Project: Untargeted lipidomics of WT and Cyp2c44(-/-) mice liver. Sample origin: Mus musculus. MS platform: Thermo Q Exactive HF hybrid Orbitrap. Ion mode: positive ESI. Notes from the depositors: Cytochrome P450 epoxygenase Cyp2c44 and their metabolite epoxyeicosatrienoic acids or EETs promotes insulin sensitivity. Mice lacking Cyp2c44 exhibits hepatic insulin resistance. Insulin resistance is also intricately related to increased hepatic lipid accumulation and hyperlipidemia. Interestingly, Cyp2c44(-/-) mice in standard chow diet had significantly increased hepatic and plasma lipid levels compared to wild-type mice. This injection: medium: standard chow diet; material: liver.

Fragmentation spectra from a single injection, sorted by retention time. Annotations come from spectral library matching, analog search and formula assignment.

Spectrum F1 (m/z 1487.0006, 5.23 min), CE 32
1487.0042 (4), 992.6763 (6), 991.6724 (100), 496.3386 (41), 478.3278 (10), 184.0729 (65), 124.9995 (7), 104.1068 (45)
Not annotated.

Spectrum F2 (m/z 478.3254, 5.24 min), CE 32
478.3277 (100, C24H49NO6P+ (precursor)), 419.2549 (8, C21H40O6P+ (loss of C3H9N)), 184.0728 (4, C5H15NO4P+), 181.0256 (2, C5H10O5P+), 163.0151 (11, C5H8O4P+), 124.9995 (9, C2H6O4P+), 86.0963 (35, C5H12N+), 71.0854 (2, C5H11+), 71.0729 (5), 57.0700 (3, C4H9+)
The ion is C24H49NO6P+. Class: Glycerophospholipids.

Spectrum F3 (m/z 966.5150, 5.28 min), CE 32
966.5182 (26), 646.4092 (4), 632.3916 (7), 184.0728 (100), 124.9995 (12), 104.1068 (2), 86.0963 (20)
Unknown.

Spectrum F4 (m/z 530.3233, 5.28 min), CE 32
530.3215 (7, C27H49NO7P+ (precursor)), 389.3043 (100, C25H41O3+ (loss of C2H8NO4P)), 107.0853 (4), 95.0854 (8, C7H11+), 93.0697 (8, C7H9+), 91.0541 (6, C7H7+), 81.0698 (10, C6H9+), 79.0541 (7, C6H7+), 69.0698 (5, C5H9+), 67.0541 (11, C5H7+)
Fragments are those of a lysophosphatidylethanolamine. Mass fits LPE 22:4, C27H48NO7P, as [M+H]+.

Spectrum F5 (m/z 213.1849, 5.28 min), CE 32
195.1372 (55), 158.0267 (71), 153.0909 (55), 141.0001 (74), 137.0957 (49), 109.0646 (100, C7H9O+ (loss of C6H16O)), 107.0852 (74, C8H11+ (loss of C5H14O2)), 97.0647 (50, C6H9O+ (loss of C7H16O)), 95.0489 (67, C6H7O+ (loss of C7H18O)), 93.0697 (50, C7H9+ (loss of C6H16O2))
Likely formula C13H24O2 ([M+H]+, ion C13H25O2+).

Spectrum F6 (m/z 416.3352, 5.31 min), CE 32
123.1164 (55), 115.0751 (62, C6H11O2+), 109.1011 (100, C8H13+), 99.0439 (94, C5H7O2+), 97.1011 (36, C7H13+), 97.0647 (48, C6H9O+), 95.0853 (73, C7H11+), 83.0854 (54, C6H11+), 81.0698 (46, C6H9+), 69.0698 (98, C5H9+)
Likely formula C23H42O5 ([M+NH4]+, ion C23H46NO5+).

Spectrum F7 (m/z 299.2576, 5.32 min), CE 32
299.2581 (79, C18H35O3+ (precursor)), 263.2366 (52, C18H31O+ (loss of 2 H2O)), 155.1426 (46, C10H19O+ (loss of C8H16O2)), 109.1008 (73, C8H13+ (loss of C10H22O3)), 95.0854 (100, C7H11+), 83.0854 (63, C6H11+), 81.0698 (80, C6H9+), 71.0854 (59, C5H11+), 69.0698 (59, C5H9+), 57.0700 (54, C4H9+)
The ion is C18H35O3+. Class: Fatty Acyls.

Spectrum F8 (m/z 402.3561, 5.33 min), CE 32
402.3569 (93, C23H48NO4+ (precursor)), 123.1166 (40), 123.0805 (35), 109.1010 (100, C8H13+), 101.0595 (33, C5H9O2+), 97.0646 (45, C6H9O+), 95.0854 (66, C7H11+), 83.0853 (52, C6H11+), 81.0698 (39, C6H9+), 69.0697 (77, C5H9+)
The ion is C23H48NO4+. Another ion of the same compound would help confirm this.

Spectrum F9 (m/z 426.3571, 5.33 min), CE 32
426.3568 (100, C25H48NO4+ (precursor)), 409.3687 (3), 123.1167 (2), 109.1010 (4, C8H13+), 95.0852 (3), 95.0489 (2), 85.0283 (85, C4H5O2+), 83.0852 (2), 69.0698 (4, C5H9+), 60.0808 (11, C3H10N+)
The ion is C25H48NO4+. Class: Fatty Acyls.

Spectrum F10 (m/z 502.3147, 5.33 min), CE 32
485.2885 (24, C29H41O6+ (loss of NH3)), 337.2001 (14), 189.1115 (19, C9H17O4+), 171.1011 (16, C9H15O3+), 153.0905 (7, C9H13O2+), 149.0958 (28, C10H13O+), 133.1008 (100, C10H13+), 111.0802 (8), 91.0541 (9, C7H7+), 85.0647 (8, C5H9O+)
C29H40O6, [M+NH4]+: CCCc1ccc(C2OC(C(O)CO)C3OC(c4ccc(CCC)cc4)OC(CCC)C3O2)cc1 or an isomer (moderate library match). Compound class: Benzenoids / Benzene and substituted derivatives.

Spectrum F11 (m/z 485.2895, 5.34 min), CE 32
485.2888 (5, C29H41O6+ (precursor)), 189.1116 (4), 171.1012 (4), 149.0958 (6, C10H13O+), 147.0802 (3, C10H11O+), 133.1008 (100, C10H13+), 105.0697 (4, C8H9+), 91.0541 (18, C7H7+)
[M+H]+ of C29H40O6; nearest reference CCCc1ccc(C2OC(C(O)CO)C3OC(c4ccc(CCC)cc4)OC(CCC)C3O2)cc1, or a close isomer. Belongs to Benzenoids / Benzene and substituted derivatives. May be an in-source fragment of F10.

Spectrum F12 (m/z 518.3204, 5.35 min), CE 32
518.3205 (100, C24H50NNaO7P+ (precursor)), 460.2522 (3), 459.2472 (63, C21H41NaO7P+ (loss of C3H9N)), 313.2726 (6, C19H37O3+), 300.9997 (4), 146.9814 (13, C2H5NaO4P+), 104.1068 (82, C5H14NO+), 86.0963 (16, C5H12N+), 57.0698 (3), 51.0255 (2)
C24H50NO7P, seen as [M+Na]+: LPC 16:0. The spectrum gives chain length, not branching or attachment site. Compound class: lysophosphatidylcholine.

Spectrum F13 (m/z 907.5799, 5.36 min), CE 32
455.2950 (4), 454.2916 (100), 436.2814 (15), 393.2392 (3), 313.2733 (47, C19H37O3+), 282.2787 (5, C18H36NO+), 155.0100 (2), 71.0854 (3)
The ion is C42H89N2O14P2+. Class: Glycerophospholipids.

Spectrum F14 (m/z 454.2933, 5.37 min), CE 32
454.2918 (36, C21H45NO7P+ (precursor)), 436.2813 (31, C21H43NO6P+ (loss of H2O)), 393.2390 (9, C19H38O6P+ (loss of C2H7NO)), 313.2733 (100, C19H37O3+ (loss of C2H8NO4P)), 282.2787 (8, C18H36NO+ (loss of C3H9O6P)), 213.2033 (4), 155.0104 (4), 71.0854 (7, C5H11+), 62.0600 (23, C2H8NO+), 57.0700 (8, C4H9+)
Fragments are those of a lysophosphatidylethanolamine. Mass fits LPE 16:0, C21H44NO7P, as [M+H]+. Branching and the place of the chain on the backbone are not determined.

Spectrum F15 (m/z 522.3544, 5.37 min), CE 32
522.3541 (100, C26H53NO7P+ (precursor)), 504.3434 (10, C26H51NO6P+ (loss of H2O)), 184.0728 (97, C5H15NO4P+), 124.9995 (17, C2H6O4P+), 104.1068 (80, C5H14NO+), 86.0963 (31, C5H12N+), 71.0727 (2), 60.0808 (11, C3H10N+), 58.0370 (3)
Fragments are those of a lysophosphatidylcholine. Mass fits LPC 18:1, C26H52NO7P, as [M+H]+. Double-bond position and branching are not determined.

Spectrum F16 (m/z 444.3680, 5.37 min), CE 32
444.3673 (100, C25H50NO5+ (precursor)), 301.0038 (2), 145.0494 (5, C6H9O4+), 144.1017 (3), 103.0387 (2), 85.0282 (76, C4H5O2+), 69.0696 (2), 60.0808 (9, C3H10N+)
Level 3: CAR 18:0;O | C25H49NO5 | [M+H]+. The places of the oxygens and of any double bond are not determined.

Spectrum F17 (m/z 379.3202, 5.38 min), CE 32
379.3203 (100, C24H43O3+ (precursor)), 361.3094 (7, C24H41O2+ (loss of H2O)), 151.1478 (6, C11H19+), 123.1167 (10), 121.1009 (6), 109.1010 (20, C8H13+), 95.0853 (12, C7H11+), 83.0854 (7, C6H11+), 81.0698 (5, C6H9+), 69.0698 (16, C5H9+)
Ion formula probably C24H43O3+.

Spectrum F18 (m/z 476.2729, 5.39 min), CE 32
476.2735 (100, C21H44NNaO7P+ (precursor)), 434.2354 (4), 433.2315 (82, C19H39NaO7P+ (loss of C2H5N)), 415.2209 (20, C19H37NaO6P+ (loss of C2H7NO)), 313.2731 (18, C19H37O3+ (loss of C2H7NNaO4P)), 195.0024 (6, C3H9NaO6P+), 120.9658 (7), 95.0854 (3, C7H11+), 71.0853 (3, C5H11+), 57.0700 (5, C4H9+)
[M+Na]+ of LPE 16:0, C21H44NO7P; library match, given at the level the spectrum supports. The spectrum gives chain length, not branching or attachment site. Class: lysophosphatidylethanolamine.

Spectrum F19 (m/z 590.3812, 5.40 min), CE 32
590.3810 (32, C30H57NO8P+ (precursor)), 184.0728 (100, C5H15NO4P+), 124.9995 (10, C2H6O4P+), 86.0963 (17, C5H12N+), 60.0808 (4, C3H10N+)
[M+H]+ of PC 22:2, C30H56NO8P.

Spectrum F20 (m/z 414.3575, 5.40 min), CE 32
414.3569 (100, C24H48NO4+ (precursor)), 368.3151 (3, C22H42NO3+ (loss of C2H6O)), 355.2843 (5, C21H39O4+ (loss of C3H9N)), 322.3104 (3, C21H40NO+ (loss of C3H8O3)), 300.9993 (2), 109.1011 (3, C8H13+), 99.0439 (35, C5H7O2+), 95.0854 (3, C7H11+), 85.0283 (69, C4H5O2+), 60.0808 (7, C3H10N+)
Lipid: CAR 17:0 (C24H47NO4, [M+H]+).

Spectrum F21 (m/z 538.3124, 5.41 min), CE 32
538.3109 (17, C25H49NO9P+ (precursor)), 520.3016 (5, C25H47NO8P+ (loss of H2O)), 397.2943 (100, C23H41O5+ (loss of C2H8NO4P)), 102.0548 (10, C4H8NO2+), 95.0855 (5, C7H11+), 85.1011 (4, C6H13+), 85.0283 (26, C4H5O2+), 81.0698 (3), 71.0855 (6, C5H11+), 57.0700 (7, C4H9+)
The ion is C25H49NO9P+. Class: Glycerophospholipids.

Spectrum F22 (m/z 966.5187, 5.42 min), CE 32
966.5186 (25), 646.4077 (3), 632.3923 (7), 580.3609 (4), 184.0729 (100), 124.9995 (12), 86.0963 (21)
Unassigned.

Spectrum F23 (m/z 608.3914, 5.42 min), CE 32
608.3896 (41, C30H59NO9P+ (precursor)), 186.0776 (2), 185.0767 (4), 184.0728 (100, C5H15NO4P+), 124.9995 (10, C2H6O4P+), 86.0963 (20, C5H12N+), 60.0808 (4)
Likely formula C30H58NO9P ([M+H]+, ion C30H59NO9P+). Class: Glycerophospholipids.

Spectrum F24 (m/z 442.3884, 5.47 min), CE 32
425.3694 (19), 407.3527 (58, C26H47O3+ (loss of H2O + NH3)), 389.3409 (100, C26H45O2+ (loss of 2 H2O + NH3)), 137.1326 (18, C10H17+), 123.1165 (33), 123.0801 (74), 109.1011 (49, C8H13+), 95.0853 (30, C7H11+), 83.0854 (22, C6H11+), 69.0697 (33, C5H9+)
Likely formula C26H48O4 ([M+NH4]+, ion C26H52NO4+).

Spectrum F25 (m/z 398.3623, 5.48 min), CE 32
381.3356 (100, C24H45O3+ (loss of NH3)), 363.3251 (48, C24H43O2+ (loss of H2O + NH3)), 345.3149 (9, C24H41O+ (loss of 2 H2O + NH3)), 151.1479 (13, C11H19+), 137.0956 (9, C9H13O+), 123.1165 (16), 109.1009 (34, C8H13+), 95.0854 (18, C7H11+), 83.0853 (11, C6H11+), 69.0697 (21, C5H9+)
The ion is C24H48NO3+.

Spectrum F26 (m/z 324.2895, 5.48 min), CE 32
324.2893 (78, C20H38NO2+ (precursor)), 307.2623 (5, C20H35O2+ (loss of NH3)), 306.2785 (5, C20H36NO+ (loss of H2O)), 109.1011 (5, C8H13+), 95.0854 (9, C7H11+), 81.0698 (11, C6H9+), 69.0698 (5, C5H9+), 67.0542 (11, C5H7+), 62.0600 (100, C2H8NO+), 55.0543 (3)
The ion is C20H38NO2+. Class: Organonitrogen compounds. Possibly formed in the source.

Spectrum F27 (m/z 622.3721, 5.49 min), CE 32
622.3721 (38, C30H57NO10P+ (precursor)), 184.0728 (100, C5H15NO4P+), 124.9995 (11, C2H6O4P+), 86.0963 (22, C5H12N+), 60.0808 (4, C3H10N+)
The ion is C30H57NO10P+. Class: Glycerophospholipids.

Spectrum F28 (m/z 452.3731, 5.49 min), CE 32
452.3725 (100, C27H50NO4+ (precursor)), 144.1014 (3, C7H14NO2+), 109.1009 (3, C8H13+), 97.1012 (4, C7H13+), 95.0857 (3, C7H11+), 85.0283 (70, C4H5O2+), 83.0854 (5, C6H11+), 69.0698 (8, C5H9+), 60.0808 (10, C3H10N+), 55.0544 (4, C4H7+)
The ion is C27H50NO4+. Class: Fatty Acyls.

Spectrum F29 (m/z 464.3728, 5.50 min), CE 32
464.3709 (100, C26H51NNaO4+ (precursor)), 405.2980 (6, C23H42NaO4+ (loss of C3H9N)), 109.1010 (8, C8H13+), 95.0854 (11, C7H11+), 85.0283 (83, C4H5O2+), 83.0855 (5, C6H11+), 81.0698 (9, C6H9+), 69.0698 (8, C5H9+), 67.0541 (5, C5H7+), 60.0809 (5, C3H10N+)
The ion is C26H51NNaO4+. Another ion of the same compound would help confirm this.

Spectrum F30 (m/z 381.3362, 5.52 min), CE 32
381.3358 (85, C24H45O3+ (precursor)), 363.3252 (100, C24H43O2+ (loss of H2O)), 345.3151 (21, C24H41O+ (loss of 2 H2O)), 151.1478 (30, C11H19+), 123.1165 (31), 109.1010 (65, C8H13+), 97.1011 (19, C7H13+), 95.0854 (35, C7H11+), 83.0854 (22, C6H11+), 69.0698 (41, C5H9+)
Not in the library, but it fragments like FA 22:1 offset by +42.0106 = +C2H2O. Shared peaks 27, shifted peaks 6. Likely C24H44O3, observed as [M+H]+. Treat the relationship as a lead only. Possibly an in-source product of F25.

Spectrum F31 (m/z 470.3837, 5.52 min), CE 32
470.3831 (100, C27H52NO5+ (precursor)), 145.0494 (5, C6H9O4+), 144.1017 (3, C7H14NO2+), 109.1009 (2), 95.0855 (3, C7H11+), 85.0283 (71, C4H5O2+), 83.0854 (2), 81.0698 (2), 69.0698 (3), 60.0808 (9, C3H10N+)
acylcarnitine; CAR 20:1;O; C27H51NO5; [M+H]+.

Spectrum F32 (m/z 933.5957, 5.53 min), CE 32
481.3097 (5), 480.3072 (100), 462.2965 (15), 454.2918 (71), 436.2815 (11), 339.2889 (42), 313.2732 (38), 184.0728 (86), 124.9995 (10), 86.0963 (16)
Unassigned.

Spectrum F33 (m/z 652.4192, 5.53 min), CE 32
652.4189 (36, C32H63NO10P+ (precursor)), 184.0728 (100, C5H15NO4P+), 124.9996 (11, C2H6O4P+), 86.0963 (21, C5H12N+), 60.0808 (5, C3H10N+)
The ion is C32H63NO10P+. Class: Glycerophospholipids.

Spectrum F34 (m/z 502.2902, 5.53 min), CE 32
502.2892 (100, C23H46NNaO7P+ (precursor)), 459.2471 (74, C21H41NaO7P+ (loss of C2H5N)), 441.2368 (19, C21H39NaO6P+ (loss of C2H7NO)), 361.2729 (6), 339.2892 (14, C21H39O3+ (loss of C2H7NNaO4P)), 195.0025 (6, C3H9NaO6P+), 120.9657 (7), 109.1011 (6, C8H13+), 95.0854 (6, C7H11+), 69.0698 (7)
Level 3: C23H46NO7P | [M+Na]+ | LPE 18:1 or isomer. Compound class: lysophosphatidylethanolamine.

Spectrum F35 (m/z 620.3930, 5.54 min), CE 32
620.3920 (46, C31H59NO9P+ (precursor)), 184.0728 (100, C5H15NO4P+), 124.9995 (12, C2H6O4P+), 86.0963 (20, C5H12N+), 60.0808 (5, C3H10N+)
The ion is C31H59NO9P+. Class: Glycerophospholipids.

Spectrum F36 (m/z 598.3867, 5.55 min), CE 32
598.3866 (61, C32H57NO7P+ (precursor)), 580.3752 (6, C32H55NO6P+ (loss of H2O)), 184.0729 (100, C5H15NO4P+), 124.9995 (14, C2H6O4P+), 123.0801 (3), 109.1010 (4), 104.1068 (42, C5H14NO+), 95.0853 (4), 86.0963 (26, C5H12N+), 60.0809 (8, C3H10N+)
Lipid: LPC 24:5 (C32H56NO7P, [M+H]+).

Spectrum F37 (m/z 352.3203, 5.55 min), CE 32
352.3196 (100, C22H42NO2+ (precursor)), 335.2941 (73, C22H39O2+ (loss of NH3)), 123.1164 (19), 109.1010 (40, C8H13+), 95.0854 (55, C7H11+), 90.0548 (43, C3H8NO2+), 81.0698 (50, C6H9+), 69.0698 (25, C5H9+), 67.0542 (35, C5H7+), 58.0651 (21, C3H8N+)
The ion is C22H42NO2+.

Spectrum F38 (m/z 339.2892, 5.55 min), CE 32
339.2888 (100, C21H39O3+ (precursor)), 109.1010 (4, C8H13+), 97.1010 (6, C7H13+), 95.0854 (8, C7H11+), 83.0854 (10, C6H11+), 81.0698 (8, C6H9+), 69.0698 (15, C5H9+), 67.0541 (7, C5H7+), 57.0700 (4, C4H9+), 55.0543 (9, C4H7+)
The ion is C21H39O3+. Class: Glycerolipids. Possibly formed in the source.
